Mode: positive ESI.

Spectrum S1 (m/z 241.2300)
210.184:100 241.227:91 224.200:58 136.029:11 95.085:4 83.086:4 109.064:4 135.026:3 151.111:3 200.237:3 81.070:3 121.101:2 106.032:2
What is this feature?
Unknown. Retention 560 s.

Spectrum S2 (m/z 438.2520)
438.252:100[C29H32N3O+ (precursor)] 305.163:53[C20H21N2O+] 134.096:27[C9H12N+] 345.194:4[C23H25N2O+ (loss of C6H7N)] 119.085:2 386.087:1 408.332:1 187.904:1
Best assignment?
C29H32N3O+; most likely C29H31N3O as [M+H]+. No structure assigned. Confidence 0.91. Retention 566 s.

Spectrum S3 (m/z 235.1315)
235.132:100[C14H19O3+ (precursor)] 179.069:76[C10H11O3+ (loss of C4H8)] 217.122:13[C14H17O2+ (loss of H2O)] 161.059:12[C10H9O2+ (loss of C4H10O)] 151.075:9[C9H11O2+ (loss of C5H8O)] 175.111:6[C12H15O+ (loss of C2H4O2)] 175.074:5[C11H11O2+ (loss of C3H8O)] 189.127:4[C13H17O+ (loss of CH2O2)] 162.067:2 147.080:2 180.077:2 193.120:2 175.147:2 194.118:2 119.085:2 123.044:2 177.091:2 207.137:2
Which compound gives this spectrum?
The ion is C14H19O3+. Confidence 1.00. Retention 567 s.

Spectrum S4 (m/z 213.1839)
213.184:100[C13H25O2+ (precursor)] 95.085:73[C7H11+] 81.070:44[C6H9+] 121.101:26 135.116:20[C10H15+ (loss of C3H10O2)] 107.085:18[C8H11+] 177.163:16[C13H21+ (loss of 2 H2O)] 93.069:15[C7H9+] 109.101:14[C8H13+] 83.085:12[C6H11+] 137.132:7[C10H17+ (loss of C3H8O2)] 79.054:7[C6H7+] 97.101:7[C7H13+] 99.080:5[C6H11O+] 113.096:4[C7H13O+] 85.065:4[C5H9O+] 123.116:3 149.132:2 88.075:2 151.148:2
Identity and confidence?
The ion is C13H25O2+. Confidence 1.00. Retention 569 s.

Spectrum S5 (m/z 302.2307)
259.189:100[C14H27O4+ (loss of C2H5N)] 163.147:48[C12H19+] 181.158:29[C12H21O+] 173.132:23[C13H17+] 238.179:19[C14H24NO2+ (loss of C2H8O2)] 81.070:15[C6H9+] 95.085:13[C7H11+] 253.178:13[C15H25O3+ (loss of CH7NO)] 107.085:12[C8H11+] 121.101:10[C9H13+] 83.085:9[C6H11+] 97.101:7[C7H13+] 191.142:7[C13H19O+] 209.153:6[C13H21O2+ (loss of C3H11NO2)] 93.070:6[C7H9+] 131.085:5[C10H11+] 109.101:5[C8H13+] 111.080:5[C7H11O+] 97.065:4[C6H9O+] 213.184:4[C13H25O2+ (loss of C3H7NO2)] 135.116:3 125.096:3 123.116:3 149.132:3 241.179:3 270.204:2 79.054:2 147.116:2 227.163:2 210.185:2
What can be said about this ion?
Ion formula probably C16H32NO4+. Confidence 0.79. Retention 573 s.

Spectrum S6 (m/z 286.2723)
268.262:100[C17H34NO+ (loss of H2O)] 286.273:29[C17H36NO2+ (precursor)] 100.075:12[C5H10NO+] 175.147:8 228.194:8[C13H26NO2+ (loss of C4H10)] 95.085:6[C7H11+] 86.060:6[C4H8NO+] 109.100:5[C8H13+] 193.158:5 269.153:4 81.070:3 210.185:3 83.085:3 251.199:2 133.100:2 97.101:2 137.096:2
Which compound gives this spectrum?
The ion is C17H36NO2+. Confidence 1.00. Retention 573 s.

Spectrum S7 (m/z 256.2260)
95.085:100[C7H11+] 97.101:69[C7H13+] 203.179:66[C15H23+ (loss of 2 H2O + NH3)] 81.070:63[C6H9+] 109.101:54[C8H13+] 83.085:46[C6H11+] 221.189:42[C15H25O+ (loss of H2O + NH3)] 121.101:40[C9H13+] 256.226:35[C15H30NO2+ (precursor)] 111.116:31[C8H15+] 147.116:27 123.116:27[C9H15+] 133.101:20[C10H13+] 137.132:18[C10H17+] 139.111:18[C9H15O+] 107.085:16[C8H11+] 135.116:16[C10H15+] 93.070:15[C7H9+] 161.132:14[C12H17+ (loss of C3H13NO2)] 119.085:14[C9H11+] 165.127:13 239.200:13[C15H27O2+ (loss of NH3)] 151.111:11 79.054:11[C6H7+] 105.069:10[C8H9+] 137.096:9[C9H13O+] 125.096:9[C8H13O+] 179.178:9[C13H23+ (loss of C2H7NO2)] 238.216:8[C15H28NO+ (loss of H2O)] 97.064:7[C6H9O+] 91.054:7[C7H7+] 111.080:6[C7H11O+] 125.132:6[C9H17+] 165.091:5 179.142:5[C12H19O+ (loss of C3H11NO)] 99.080:5[C6H11O+]
Best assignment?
The ion is C15H30NO2+. Confidence 0.99. Retention 577 s.

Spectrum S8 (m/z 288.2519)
106.086:100[C4H12NO2+] 88.075:52[C4H10NO+] 227.200:23[C14H27O2+ (loss of C2H7NO)] 288.252:16[C16H34NO3+ (precursor)] 270.241:4[C16H32NO2+ (loss of H2O)]
What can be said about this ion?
[M+H]+ of C16H33NO3: Lauryl diethanolamide, CCCCCCCCCCCC(=O)N(CCO)CCO, or an isomer much like it. Likely class: Fatty Acyls. Confidence 0.99. Retention 579 s.
Structure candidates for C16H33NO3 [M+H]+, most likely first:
  Lauryl diethanolamide, CCCCCCCCCCCC(=O)N(CCO)CCO (16%)
  other (84%)

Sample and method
Source given for the study: environmental samples
Instrument: Q Exactive
Study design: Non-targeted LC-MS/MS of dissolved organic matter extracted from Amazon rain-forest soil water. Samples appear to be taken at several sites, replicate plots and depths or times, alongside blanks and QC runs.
Material: soil dissolved organic matter
Method: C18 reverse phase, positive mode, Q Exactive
Setting: Amazon rain-forest soil
Extract: solid phase extraction (PPL), methanol
Title: Soil DOM
Keywords: DOM, Dissolved Organic Matter, Environmnetal Metabolomics, Soil
MassIVE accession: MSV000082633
